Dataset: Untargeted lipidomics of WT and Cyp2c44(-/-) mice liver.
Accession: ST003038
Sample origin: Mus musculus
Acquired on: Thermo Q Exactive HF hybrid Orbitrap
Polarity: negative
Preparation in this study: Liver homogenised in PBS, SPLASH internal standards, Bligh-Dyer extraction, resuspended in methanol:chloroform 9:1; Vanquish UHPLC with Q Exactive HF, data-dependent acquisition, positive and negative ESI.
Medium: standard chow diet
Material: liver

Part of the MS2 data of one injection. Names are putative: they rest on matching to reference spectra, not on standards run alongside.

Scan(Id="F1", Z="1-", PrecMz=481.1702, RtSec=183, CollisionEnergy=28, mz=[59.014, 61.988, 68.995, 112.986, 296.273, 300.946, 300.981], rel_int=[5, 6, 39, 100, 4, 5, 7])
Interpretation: Unassigned.

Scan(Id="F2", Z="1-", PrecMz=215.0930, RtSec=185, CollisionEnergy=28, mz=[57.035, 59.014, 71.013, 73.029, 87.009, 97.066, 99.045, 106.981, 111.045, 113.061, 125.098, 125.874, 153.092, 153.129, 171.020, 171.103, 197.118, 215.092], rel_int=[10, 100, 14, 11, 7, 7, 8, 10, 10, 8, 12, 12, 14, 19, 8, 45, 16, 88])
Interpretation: Ion formula C10H15O5-; adduct and structure open.
Peak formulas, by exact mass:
- 57.035 C3H5O-
- 59.014 C2H3O2-
- 71.013 C3H3O2-
- 73.029 C3H5O2-
- 87.009 C3H3O3-
- 97.066 C6H9O-
- 99.045 C5H7O2-
- 111.045 C6H7O2-
- 113.061 C6H9O2-
- 125.098 C8H13O- (C2H2O4 lost)
- 153.092 C9H13O2- (CH2O3 lost)
- 171.103 C9H15O3- (CO2 lost)
- 215.092 precursor

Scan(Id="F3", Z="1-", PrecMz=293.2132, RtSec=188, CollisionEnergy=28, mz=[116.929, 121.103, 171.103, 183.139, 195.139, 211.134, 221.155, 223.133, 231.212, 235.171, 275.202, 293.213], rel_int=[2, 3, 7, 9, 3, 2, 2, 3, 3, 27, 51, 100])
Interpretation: Ion formula C18H29O3-; adduct and structure open. Class: Fatty Acyls.
Peak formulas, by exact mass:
- 121.103 C9H13-
- 171.103 C9H15O3-
- 183.139 C11H19O2-
- 195.139 C12H19O2- (C6H10O lost)
- 211.134 C12H19O3- (C6H10 lost)
- 221.155 C14H21O2- (C4H8O lost)
- 231.212 C17H27- (CH2O3 lost)
- 235.171 C15H23O2- (C3H6O lost)
- 275.202 C18H27O2- (H2O lost)
- 293.213 precursor

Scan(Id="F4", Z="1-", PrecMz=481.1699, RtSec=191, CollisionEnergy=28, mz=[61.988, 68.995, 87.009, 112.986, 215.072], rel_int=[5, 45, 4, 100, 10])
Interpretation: No confident match or formula.

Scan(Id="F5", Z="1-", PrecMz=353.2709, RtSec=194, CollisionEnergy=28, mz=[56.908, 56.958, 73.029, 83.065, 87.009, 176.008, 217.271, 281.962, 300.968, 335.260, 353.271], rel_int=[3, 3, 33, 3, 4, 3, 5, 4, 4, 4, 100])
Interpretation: Ion formula C21H37O4-; adduct and structure open.
Peak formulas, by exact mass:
- 73.029 C3H5O2-
- 87.009 C3H3O3-
- 335.260 C21H35O3- (H2O lost)
- 353.271 precursor

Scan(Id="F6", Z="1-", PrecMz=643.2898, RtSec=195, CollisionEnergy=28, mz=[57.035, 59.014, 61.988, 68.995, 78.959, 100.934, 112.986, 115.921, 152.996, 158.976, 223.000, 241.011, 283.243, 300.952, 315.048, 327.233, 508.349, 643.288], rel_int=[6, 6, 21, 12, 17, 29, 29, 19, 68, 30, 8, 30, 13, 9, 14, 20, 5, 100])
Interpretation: lysophosphatidylinositol; LPI 22:6; C31H49O12P; [M-H]-.
Peak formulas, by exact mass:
- 57.035 C3H5O-
- 59.014 C2H3O2-
- 78.959 O3P-
- 152.996 C3H6O5P-
- 283.243 C21H31-
- 315.048 C9H16O10P-
- 327.233 C22H31O2-
- 643.288 precursor

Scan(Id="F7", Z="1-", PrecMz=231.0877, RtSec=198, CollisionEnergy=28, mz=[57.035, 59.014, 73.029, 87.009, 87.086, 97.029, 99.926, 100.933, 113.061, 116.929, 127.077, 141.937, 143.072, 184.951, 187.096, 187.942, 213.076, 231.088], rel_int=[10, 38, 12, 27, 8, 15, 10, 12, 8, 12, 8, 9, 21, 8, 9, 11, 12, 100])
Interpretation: Ion formula C10H15O6-; adduct and structure open.
Peak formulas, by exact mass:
- 57.035 C3H5O-
- 59.014 C2H3O2-
- 73.029 C3H5O2-
- 87.009 C3H3O3-
- 97.029 C5H5O2-
- 113.061 C6H9O2-
- 127.077 C7H11O2-
- 143.072 C7H11O3- (C3H4O3 lost)
- 231.088 precursor

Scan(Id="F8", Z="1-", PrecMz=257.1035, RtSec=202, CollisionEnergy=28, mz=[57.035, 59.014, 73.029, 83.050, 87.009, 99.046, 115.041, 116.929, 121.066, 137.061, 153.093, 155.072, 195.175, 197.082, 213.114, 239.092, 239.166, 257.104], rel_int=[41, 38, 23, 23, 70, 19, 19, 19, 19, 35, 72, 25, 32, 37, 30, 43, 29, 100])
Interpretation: Ion formula C12H17O6-; adduct and structure open.
Peak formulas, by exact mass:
- 57.035 C3H5O-
- 59.014 C2H3O2-
- 73.029 C3H5O2-
- 83.050 C5H7O-
- 87.009 C3H3O3-
- 99.046 C5H7O2-
- 115.041 C5H7O3-
- 121.066 C8H9O-
- 137.061 C8H9O2-
- 153.093 C9H13O2-
- 155.072 C8H11O3-
- 197.082 C10H13O4- (C2H4O2 lost)
- 213.114 C11H17O4- (CO2 lost)
- 239.092 C12H15O5- (H2O lost)
- 257.104 precursor

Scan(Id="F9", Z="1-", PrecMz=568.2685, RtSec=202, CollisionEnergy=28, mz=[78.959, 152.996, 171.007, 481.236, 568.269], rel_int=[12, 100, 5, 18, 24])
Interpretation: Ion formula C28H43NO9P-; adduct and structure open. Class: Glycerophospholipids.
Peak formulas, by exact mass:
- 78.959 O3P-
- 152.996 C3H6O5P-
- 171.007 C3H8O6P-
- 481.236 C25H38O7P- (C3H5NO2 lost)
- 568.269 precursor

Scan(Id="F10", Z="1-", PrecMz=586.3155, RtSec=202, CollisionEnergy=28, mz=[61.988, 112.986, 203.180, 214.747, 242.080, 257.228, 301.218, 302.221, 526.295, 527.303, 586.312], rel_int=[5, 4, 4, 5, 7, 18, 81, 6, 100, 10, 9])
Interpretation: lysophosphatidylcholine; LPC 20:5; C28H48NO7P; [M+HCOO]-. Double-bond position and branching are not determined.
Peak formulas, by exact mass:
- 203.180 C15H23-
- 242.080 C7H17NO6P-
- 257.228 C19H29-
- 301.218 C20H29O2-
- 526.295 C27H45NO7P- (C2H4O2 lost)
- 586.312 precursor

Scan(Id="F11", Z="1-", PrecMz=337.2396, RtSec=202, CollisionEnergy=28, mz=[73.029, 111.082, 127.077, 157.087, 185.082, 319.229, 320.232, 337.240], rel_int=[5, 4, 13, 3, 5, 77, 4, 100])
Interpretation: Ion formula C20H33O4-; adduct and structure open. Class: Fatty Acyls.
Peak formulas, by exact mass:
- 73.029 C3H5O2-
- 111.082 C7H11O-
- 127.077 C7H11O2-
- 157.087 C8H13O3-
- 185.082 C9H13O4-
- 319.229 C20H31O3- (H2O lost)
- 337.240 precursor

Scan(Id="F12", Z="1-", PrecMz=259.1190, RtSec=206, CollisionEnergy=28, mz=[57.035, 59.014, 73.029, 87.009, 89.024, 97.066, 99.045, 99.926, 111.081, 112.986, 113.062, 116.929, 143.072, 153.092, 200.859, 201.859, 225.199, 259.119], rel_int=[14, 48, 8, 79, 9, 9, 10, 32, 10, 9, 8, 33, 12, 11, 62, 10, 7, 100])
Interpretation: Ion formula C12H19O6-; adduct and structure open.
Peak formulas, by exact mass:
- 57.035 C3H5O-
- 59.014 C2H3O2-
- 73.029 C3H5O2-
- 87.009 C3H3O3-
- 89.024 C3H5O3-
- 97.066 C6H9O-
- 99.045 C5H7O2-
- 111.081 C7H11O-
- 113.062 C6H9O2-
- 143.072 C7H11O3-
- 153.092 C9H13O2-
- 259.119 precursor

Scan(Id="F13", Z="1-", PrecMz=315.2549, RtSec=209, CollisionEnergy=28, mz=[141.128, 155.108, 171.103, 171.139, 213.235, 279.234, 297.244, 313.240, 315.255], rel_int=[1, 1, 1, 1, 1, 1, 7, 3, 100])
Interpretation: 9,10-Dihydroxystearic acid, C18H36O4, [M-H]-, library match (level 2). SMILES CCCCCCCCC(O)C(O)CCCCCCCC(=O)O Shorthand FA 18:0;O2. Chain isomers are possible. Class: Lipids and lipid-like molecules > Fatty Acyls.
Peak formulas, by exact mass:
- 141.128 C9H17O-
- 155.108 C9H15O2-
- 171.103 C9H15O3-
- 171.139 C10H19O2-
- 279.234 C18H31O2- (2 H2O lost)
- 297.244 C18H33O3- (H2O lost)
- 315.255 precursor

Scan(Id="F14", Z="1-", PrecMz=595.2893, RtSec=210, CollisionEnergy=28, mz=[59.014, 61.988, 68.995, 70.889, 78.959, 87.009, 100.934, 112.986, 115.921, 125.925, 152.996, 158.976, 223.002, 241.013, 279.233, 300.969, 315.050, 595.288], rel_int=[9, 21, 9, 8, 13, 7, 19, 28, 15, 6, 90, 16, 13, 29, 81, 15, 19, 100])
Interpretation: Level 3: LPI 18:2 | C27H49O12P | [M-H]-. The chain is known only by its carbons and double bonds.
Peak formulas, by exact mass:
- 59.014 C2H3O2-
- 78.959 O3P-
- 87.009 C3H3O3-
- 152.996 C3H6O5P-
- 223.002 C6H8O7P-
- 241.013 C6H10O8P-
- 279.233 C18H31O2-
- 315.050 C9H16O10P-
- 595.288 precursor

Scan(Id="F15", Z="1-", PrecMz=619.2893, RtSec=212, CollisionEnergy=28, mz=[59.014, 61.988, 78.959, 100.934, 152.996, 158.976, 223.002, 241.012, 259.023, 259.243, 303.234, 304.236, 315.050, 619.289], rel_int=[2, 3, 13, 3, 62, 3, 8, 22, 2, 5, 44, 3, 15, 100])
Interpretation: Fragments are those of a lysophosphatidylinositol. Mass fits LPI 20:4, C29H49O12P, as [M-H]-. The chain is known only by its carbons and double bonds.
Peak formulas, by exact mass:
- 59.014 C2H3O2-
- 78.959 O3P-
- 152.996 C3H6O5P-
- 223.002 C6H8O7P-
- 241.012 C6H10O8P-
- 259.023 C6H12O9P-
- 259.243 C19H31-
- 303.234 C20H31O2-
- 315.050 C9H16O10P-
- 619.289 precursor

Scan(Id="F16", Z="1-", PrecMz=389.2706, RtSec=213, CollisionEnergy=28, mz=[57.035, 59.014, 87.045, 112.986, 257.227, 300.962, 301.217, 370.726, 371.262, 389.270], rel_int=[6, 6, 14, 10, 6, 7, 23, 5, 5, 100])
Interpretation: Ion formula C24H37O4-; adduct and structure open.
Peak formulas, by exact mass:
- 57.035 C3H5O-
- 59.014 C2H3O2-
- 87.045 C4H7O2-
- 257.227 C19H29-
- 301.217 C20H29O2- (C4H8O2 lost)
- 389.270 precursor

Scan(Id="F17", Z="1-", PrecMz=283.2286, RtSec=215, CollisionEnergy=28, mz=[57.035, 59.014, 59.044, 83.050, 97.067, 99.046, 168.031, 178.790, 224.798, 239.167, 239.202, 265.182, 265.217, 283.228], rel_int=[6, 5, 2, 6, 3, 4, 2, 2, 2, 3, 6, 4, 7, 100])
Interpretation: Ion formula C17H31O3-; adduct and structure open.
Peak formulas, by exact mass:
- 57.035 C3H5O-
- 59.014 C2H3O2-
- 83.050 C5H7O-
- 97.067 C6H9O-
- 99.046 C5H7O2-
- 239.202 C15H27O2- (C2H4O lost)
- 265.217 C17H29O2- (H2O lost)
- 283.228 precursor

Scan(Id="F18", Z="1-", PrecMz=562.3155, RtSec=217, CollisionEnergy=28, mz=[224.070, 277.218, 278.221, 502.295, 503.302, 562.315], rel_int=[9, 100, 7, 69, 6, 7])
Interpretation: Fragments are those of a lysophosphatidylcholine. Mass fits LPC 18:3, C26H48NO7P, as [M+HCOO]-. The chain is known only by its carbons and double bonds.
Peak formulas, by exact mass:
- 224.070 C7H15NO5P-
- 277.218 C18H29O2-
- 502.295 C25H45NO7P- (C2H4O2 lost)
- 562.315 precursor

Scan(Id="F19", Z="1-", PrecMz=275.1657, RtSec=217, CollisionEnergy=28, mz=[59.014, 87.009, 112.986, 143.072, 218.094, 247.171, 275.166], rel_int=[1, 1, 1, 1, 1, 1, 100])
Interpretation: Likely formula C17H24O3 ([M-H]-, ion C17H23O3-).
Peak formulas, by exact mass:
- 59.014 C2H3O2-
- 87.009 C3H3O3-
- 143.072 C7H11O3-
- 247.171 C16H23O2- (CO lost)
- 275.166 precursor

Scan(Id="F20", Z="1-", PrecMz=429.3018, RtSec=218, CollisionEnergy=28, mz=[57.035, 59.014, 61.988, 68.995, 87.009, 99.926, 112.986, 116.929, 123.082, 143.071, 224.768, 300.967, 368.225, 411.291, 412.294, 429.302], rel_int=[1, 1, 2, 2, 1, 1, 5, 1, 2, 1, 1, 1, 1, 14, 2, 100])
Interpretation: Ion formula C27H41O4-; adduct and structure open. Class: Steroids and steroid derivatives.
Peak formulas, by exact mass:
- 57.035 C3H5O-
- 59.014 C2H3O2-
- 87.009 C3H3O3-
- 123.082 C8H11O-
- 143.071 C7H11O3-
- 411.291 C27H39O3- (H2O lost)
- 429.302 precursor

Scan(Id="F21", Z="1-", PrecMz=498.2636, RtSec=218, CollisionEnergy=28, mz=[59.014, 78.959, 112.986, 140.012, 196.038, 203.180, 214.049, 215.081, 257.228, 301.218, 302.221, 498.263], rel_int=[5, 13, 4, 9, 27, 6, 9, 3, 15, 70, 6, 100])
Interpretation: lysophosphatidylethanolamine; LPE 20:5; C25H42NO7P; [M-H]-. The chain is known only by its carbons and double bonds.
Peak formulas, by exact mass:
- 59.014 C2H3O2-
- 78.959 O3P-
- 140.012 C2H7NO4P-
- 196.038 C5H11NO5P-
- 203.180 C15H23-
- 214.049 C5H13NO6P-
- 257.228 C19H29-
- 301.218 C20H29O2-
- 498.263 precursor

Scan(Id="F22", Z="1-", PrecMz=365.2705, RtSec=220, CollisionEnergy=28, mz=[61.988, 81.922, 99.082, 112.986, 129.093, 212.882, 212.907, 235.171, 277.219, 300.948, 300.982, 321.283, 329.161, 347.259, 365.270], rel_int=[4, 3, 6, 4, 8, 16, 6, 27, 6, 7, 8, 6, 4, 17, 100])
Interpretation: Ion formula C22H37O4-; adduct and structure open.
Peak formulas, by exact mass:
- 99.082 C6H11O-
- 129.093 C7H13O2-
- 235.171 C15H23O2-
- 277.219 C18H29O2- (C4H8O2 lost)
- 347.259 C22H35O3- (H2O lost)
- 365.270 precursor

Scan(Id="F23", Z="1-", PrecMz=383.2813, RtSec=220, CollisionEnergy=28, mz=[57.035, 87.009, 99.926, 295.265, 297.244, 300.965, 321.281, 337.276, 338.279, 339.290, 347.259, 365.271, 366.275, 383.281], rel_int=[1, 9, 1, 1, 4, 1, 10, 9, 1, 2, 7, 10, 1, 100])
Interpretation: Ion formula C22H39O5-; adduct and structure open. Class: Fatty Acyls.
Peak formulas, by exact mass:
- 57.035 C3H5O-
- 87.009 C3H3O3-
- 295.265 C19H35O2- (C3H4O3 lost)
- 297.244 C18H33O3- (C4H6O2 lost)
- 321.281 C21H37O2- (CH2O3 lost)
- 337.276 C21H37O3- (CH2O2 lost)
- 339.290 C21H39O3- (CO2 lost)
- 347.259 C22H35O3- (2 H2O lost)
- 365.271 C22H37O4- (H2O lost)
- 383.281 precursor

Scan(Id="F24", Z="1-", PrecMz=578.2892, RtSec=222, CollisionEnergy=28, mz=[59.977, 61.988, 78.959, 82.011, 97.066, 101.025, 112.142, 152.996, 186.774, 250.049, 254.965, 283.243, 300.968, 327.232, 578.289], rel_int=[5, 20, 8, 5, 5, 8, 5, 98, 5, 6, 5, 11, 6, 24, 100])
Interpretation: Not annotated.

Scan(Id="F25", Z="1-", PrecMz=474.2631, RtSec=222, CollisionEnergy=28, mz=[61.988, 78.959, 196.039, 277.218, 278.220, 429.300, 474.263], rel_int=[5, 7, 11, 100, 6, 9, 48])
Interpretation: lysophosphatidylethanolamine; LPE 18:3; C23H42NO7P; [M-H]-.
Peak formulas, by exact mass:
- 78.959 O3P-
- 196.039 C5H11NO5P-
- 277.218 C18H29O2-
- 474.263 precursor

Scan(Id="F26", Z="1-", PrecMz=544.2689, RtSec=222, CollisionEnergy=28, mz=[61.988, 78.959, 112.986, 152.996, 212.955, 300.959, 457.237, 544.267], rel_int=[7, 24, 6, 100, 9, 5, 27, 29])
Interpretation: Ion formula C26H43NO9P-; adduct and structure open. Class: Glycerophospholipids.
Peak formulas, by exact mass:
- 78.959 O3P-
- 152.996 C3H6O5P-
- 457.237 C23H38O7P- (C3H5NO2 lost)
- 544.267 precursor

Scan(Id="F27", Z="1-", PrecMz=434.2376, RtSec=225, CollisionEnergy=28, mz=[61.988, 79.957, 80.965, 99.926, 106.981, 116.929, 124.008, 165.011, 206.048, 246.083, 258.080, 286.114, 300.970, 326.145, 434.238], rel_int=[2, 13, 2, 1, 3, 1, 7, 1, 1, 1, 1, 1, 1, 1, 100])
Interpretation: Ion formula C24H36NO4S-; adduct and structure open. Class: Fatty Acyls.
Peak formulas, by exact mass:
- 80.965 HO3S-
- 106.981 C2H3O3S-
- 124.008 C2H6NO3S-
- 258.080 C11H16NO4S-
- 326.145 C16H24NO4S-
- 434.238 precursor

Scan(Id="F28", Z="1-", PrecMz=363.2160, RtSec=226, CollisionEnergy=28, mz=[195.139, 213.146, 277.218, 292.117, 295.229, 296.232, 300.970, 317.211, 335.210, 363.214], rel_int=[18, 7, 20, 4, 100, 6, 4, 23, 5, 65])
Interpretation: Ion formula C19H32NaO5-; adduct and structure open. Class: Fatty Acyls. Another ion of the same compound would help confirm this.
Peak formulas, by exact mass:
- 195.139 C12H19O2-
- 277.218 C18H29O2- (CH3NaO3 lost)
- 295.229 C18H31O3- (CHNaO2 lost)
- 317.211 C18H30NaO3- (CH2O2 lost)
- 363.214 precursor

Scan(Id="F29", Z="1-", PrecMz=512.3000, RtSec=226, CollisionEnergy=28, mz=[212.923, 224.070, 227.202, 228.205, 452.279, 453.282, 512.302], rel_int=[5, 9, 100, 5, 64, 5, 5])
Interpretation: Lipid: LPC 14:0 (C22H46NO7P, [M+HCOO]-).
Peak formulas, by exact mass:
- 224.070 C7H15NO5P-
- 227.202 C14H27O2-
- 452.279 C21H43NO7P- (C2H4O2 lost)
- 512.302 precursor
